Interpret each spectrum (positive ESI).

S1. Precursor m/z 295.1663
91.0554	18	C7H7+
119.0502	21	C8H7O+
136.0758	100	C8H10NO+
137.0613	7	C8H9O2+
137.0761	8
161.0615	4
219.0195	4
Call: H-Tyr-Leu-OH, CC(C)CC(NC(=O)C(N)Cc1ccc(O)cc1)C(=O)O or a close isomer (C15H22N2O4, [M+H]+). Class: Carboxylic acids and derivatives. Estimated probability 0.95. RT = 2.1 min.
Ranked candidates for C15H22N2O4 [M+H]+: H-Tyr-Leu-OH, CC(C)CC(NC(=O)C(N)Cc1ccc(O)cc1)C(=O)O 0.40; H-Tyr-Ile-OH, CCC(C)C(NC(=O)C(N)Cc1ccc(O)cc1)C(=O)O 0.09; none of these 0.51

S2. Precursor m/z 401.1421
86.0970	5
177.0869	7
185.0420	7	C6H10NaO5+
221.0797	5	C10H14NaO4+
239.0898	100	C10H16NaO5+
240.0908	10
339.1454	5
401.1394	11	precursor
Call: C16H26NaO10+; most likely C16H26O10 as [M+Na]+. No structure assigned. Estimated probability 0.99. RT = 2.0 min

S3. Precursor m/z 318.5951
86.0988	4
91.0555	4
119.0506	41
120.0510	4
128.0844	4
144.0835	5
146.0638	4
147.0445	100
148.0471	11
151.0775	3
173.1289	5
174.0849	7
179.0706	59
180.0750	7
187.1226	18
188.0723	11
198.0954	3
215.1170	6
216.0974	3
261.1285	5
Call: Unknown. RT = 1.8 min

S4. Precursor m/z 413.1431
136.0625	100	C5H6N5+ protonated adenine
137.0642	6
162.0428	50	C8H6N2O2+•
163.0429	5
207.0647	7
281.0989	24	C9H17N2O8+
Call: Putatively N6-Threonylcarbamoyladenosine (C15H20N6O8, [M+H]+): CC(O)C(NC(=O)Nc1ncnc2c1ncn2C1OC(CO)C(O)C1O)C(=O)O. (Nucleosides, nucleotides, and analogues > Purine nucleosides). RT = 2.3 min

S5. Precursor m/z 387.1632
120.0809	6
121.0850	3
185.0443	12	C8H9O5+
186.0466	2
223.0924	2
225.1106	100	C10H18NaO4+
226.1134	9
241.0719	2
259.0829	2
387.1618	20	precursor
Call: C16H28NaO9+; most likely C16H28O9 as [M+Na]+. No structure assigned. Estimated probability 0.97. RT = 1.9 min

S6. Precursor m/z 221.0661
68.9988	15
87.0081	7	C3H3O3+
111.0089	100	C5H3O3+
112.0144	3
115.0032	3
115.0403	8	C5H7O3+
120.0841	3
129.0183	16	C5H5O4+ (C3H8O3 lost)
133.0503	5	C5H9O4+ (C3H4O3 lost)
139.0039	91
140.0069	6
157.0509	9	C7H9O4+ (CH2O2 + H2O lost)
Call: C8H13O7+; most likely C8H12O7 as [M+H]+. No structure assigned. Class: Carboxylic acids and derivatives. Estimated probability 1.00. RT = 0.9 min.
Ranked candidates for C8H12O7 [M+H]+: 2-(2-ethoxy-2-oxoethyl)-2-hydroxybutanedioic acid, CCOC(=O)CC(O)(CC(=O)O)C(=O)O 0.40; Citronensauredimethylester, COC(=O)CC(O)(CC(=O)OC)C(=O)O 0.04; 3-ethoxycarbonyl-3-hydroxypentanedioic acid, CCOC(=O)C(O)(CC(=O)O)CC(=O)O 0.03; none of these 0.53

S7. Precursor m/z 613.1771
85.0292	3
107.0501	7	C7H7O+
127.0391	3
149.0232	10	C8H5O3+
153.0192	44	C7H5O4+
154.0209	2
167.0341	4
195.0303	10	C9H7O5+
196.0324	2
215.0718	16	C13H11O3+
216.0782	2
243.0660	73	C14H11O4+
244.0686	10
271.0606	36	C15H11O5+
272.0626	6
289.0712	100	C15H13O6+
290.0752	18
Call: The ion is C27H33O16+. Class: Flavonoids. Estimated probability 1.00. RT = 2.2 min

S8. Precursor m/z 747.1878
273.0701	5
279.0256	3
297.0378	5	C14H10NaO6+
306.0581	4
321.0956	4	C14H18NaO7+
431.0741	8	C22H16NaO8+
432.0745	4
433.0856	4	C13H21O16+
449.0860	4	C22H18NaO9+
457.1091	9
458.1142	4
467.0609	3
595.1409	22
596.1452	4
747.1907	100	precursor
Call: C36H36NaO16+; most likely C36H36O16 as [M+Na]+. No structure assigned. Class: Flavonoids. Estimated probability 0.93. RT = 2.5 min

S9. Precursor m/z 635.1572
473.1065	100	C21H22NaO11+
474.1105	24
475.1118	3
622.0239	3
635.1578	47	precursor
Call: C27H32NaO16+; most likely C27H32O16 as [M+Na]+. No structure assigned. Class: Flavonoids. This ion alone may not settle the call. Estimated probability 0.92. RT = 2.2 min

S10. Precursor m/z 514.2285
123.0442	20	C7H7O2+
124.0492	3
140.0463	4
149.0612	3
155.0712	41	C8H11O3+
156.0753	4
163.0375	4
167.0704	7	C9H11O3+
177.0539	11
179.0722	3
183.0669	100	C9H11O4+
184.0694	10
192.0786	3
195.0648	4
209.0818	4	C11H13O4+
210.0850	5
225.0750	3
243.0882	3
403.1500	4
Call: C24H36NO11+; most likely C24H32O11 as [M+NH4]+. No structure assigned. Estimated probability 0.98. RT = 2.4 min

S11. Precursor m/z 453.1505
116.0363	3
130.0663	100	C9H8N+
131.0680	7
134.0459	14	C4H8NO4+
144.0814	7	C10H10N+
172.0768	37	C11H10NO+
173.0809	4
176.0741	2
196.0764	2
273.0886	3
274.1018	3
291.0996	8	C14H15N2O5+
292.1155	6
333.1098	3
Call: C20H25N2O10+; most likely C20H24N2O10 as [M+H]+. No structure assigned. Estimated probability 1.00. RT = 1.7 min.
Ranked candidates for C20H24N2O10 [M+H]+: O=C(O)CC(NC(=O)Cc1cn(C2OC(CO)C(O)C(O)C2O)c2ccccc12)C(=O)O (in silico) 0.16; none of these 0.84

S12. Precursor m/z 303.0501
86.0984	3
98.9773	2
115.0529	2
137.0259	5
139.0559	6
147.0452	3
155.0492	8	C11H7O+
157.0658	7	C11H9O+
163.0394	5	C9H7O3+
167.0475	5
171.0431	5
173.0628	9
183.0452	3
185.0608	6	C12H9O2+
187.0398	20	C11H7O3+
191.0360	3
193.0510	3
195.0471	8
201.0554	8	C12H9O3+
211.0403	25	C13H7O3+ (C2H4O4 lost)
213.0551	100	C13H9O3+ (C2H2O4 lost)
214.0574	13
215.0346	34	C12H7O4+ (C3H4O3 lost)
216.0372	4
219.0259	11
223.0392	15
224.0398	3
229.0494	37	C13H9O4+ (C2H2O3 lost)
230.0522	7
239.0326	8
244.0328	3
257.0450	58	C14H9O5+ (CH2O2 lost)
267.0274	6
285.0402	94	C15H9O6+ (H2O lost)
286.0404	10
287.0467	4
Call: The ion is C15H11O7+. Estimated probability 0.99. RT = 1.3 min

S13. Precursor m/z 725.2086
85.0297	4	C4H5O2+
97.0305	3
107.0498	24	C7H7O+
119.0499	10	C8H7O+
123.0451	13	C7H7O2+
127.0409	8
139.0398	29	C7H7O3+
140.0433	3
145.0505	10	C6H9O4+
147.0444	27	C9H7O2+
151.0396	14	C8H7O3+
152.0418	3
163.0364	3
179.0365	3
215.0722	3
231.0667	19	C13H11O4+
243.0659	15	C14H11O4+
245.0825	21	C14H13O4+
246.0856	3
255.0657	13	C15H11O4+
257.0818	32	C15H13O4+
258.0873	6
267.0679	4
273.0764	100	C15H13O5+
274.0792	14
275.0558	11	C14H11O6+
276.0596	3
285.0765	17	C16H13O5+
287.0549	12	C15H11O6+
291.0856	6
299.0520	3
393.0973	12	C22H17O7+
395.1181	4	C15H23O12+
409.0928	12	C22H17O8+
411.1064	7
435.1289	13	C21H23O10+
Call: C36H37O16+; most likely C36H36O16 as [M+H]+. No structure assigned. Estimated probability 0.98. RT = 2.4 min.
Ranked candidates for C36H36O16 [M+H]+: OCC1OC(OC2Cc3c(O)cc(O)c(C4c5c(O)cc(O)cc5OC(c5ccc(O)cc5)C4O)c3OC2c2ccc(O)c(O)c2)C(O)C(O)C1O 0.09; OCC1OC(OC2C(c3ccc(O)cc3)Oc3cc(O)cc(O)c3C2c2c(O)cc(O)c3c2OC(c2ccc(O)c(O)c2)C(O)C3)C(O)C(O)C1O 0.04; none of these 0.87

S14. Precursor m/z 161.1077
91.0551	3
103.0564	4
115.0548	12	C9H7+ (CH6N2 lost)
116.0590	3
117.0692	18
118.0670	6
127.0552	4
128.0569	3
132.0820	2
142.0661	4
143.0733	37	C10H9N+•
144.0806	100	C10H10N+ (NH3 lost)
145.0850	9
155.0611	8
Call: The ion is C10H13N2+. Class: Indoles and derivatives. Estimated probability 1.00. RT = 1.2 min

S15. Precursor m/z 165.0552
79.0566	5
91.0558	90
92.0603	7
93.0694	5	C7H9+ (C2O3 lost)
103.0535	5
105.0701	10
119.0500	100	C8H7O+ (CH2O2 lost)
120.0524	11
121.1020	5
123.0531	4
147.0449	69	C9H7O2+ (H2O lost)
148.0462	5
151.0424	10
Call: The ion is C9H9O3+. This ion alone may not settle the call. Estimated probability 0.95. RT = 1.9 min

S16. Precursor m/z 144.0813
89.0408	4
90.0473	4
91.0554	17	C7H7+ (C3H3N lost)
103.0547	8	C8H7+ (C2H3N lost)
105.0446	3
115.0554	80	C9H7+ (CH3N lost)
116.0618	16	C9H8+•
117.0595	41
118.0652	7
126.0451	4
127.0542	8	C10H7+ (NH3 lost)
128.0488	5
129.0574	4
142.0658	16
144.0805	100	precursor
Call: The ion is C10H10N+. Class: Indoles and derivatives. Estimated probability 1.00. RT = 1.2 min

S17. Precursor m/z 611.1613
213.0548	2
285.0398	100	C15H9O6+
286.0435	15
287.0465	2
303.0508	21	C15H11O7+
304.0533	3
309.0396	2
327.0518	6	C17H11O7+
Call: The ion is C27H31O16+. Estimated probability 0.98. RT = 1.6 min

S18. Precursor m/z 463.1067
86.0957	4
116.0708	3
130.0505	6
139.0391	7	C7H7O3+
148.0590	8
151.0407	4
153.0524	4
155.0807	9
157.1364	4
173.0942	19	C10H14NaO+
177.0532	6	C8H10NaO3+
183.0745	4
201.0873	18
241.1057	7	C10H18NaO5+
243.0474	100	C8H12NaO7+
243.1205	9	C10H20NaO5+
244.0487	6
261.1443	11
Call: C16H24NaO14+; most likely C8H12O7 as [2M+Na]+. No structure assigned. Class: Carboxylic acids and derivatives. This ion alone may not settle the call. Estimated probability 0.93. RT = 0.9 min

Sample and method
Source given for the study: food metagenome
Acquired on: maXis
Sample: material: Fruit_or_vegetable_smoothie_mixtures_NFS; method: C18 reverse phase UHPLC, ESI positive, Bruker maXis impact HD; setting: solid material, frozen; extract: ethanol-water (19:1); food category: food_source_plant
Title: GFOP - Food - Beverage - Data set 1
Tags: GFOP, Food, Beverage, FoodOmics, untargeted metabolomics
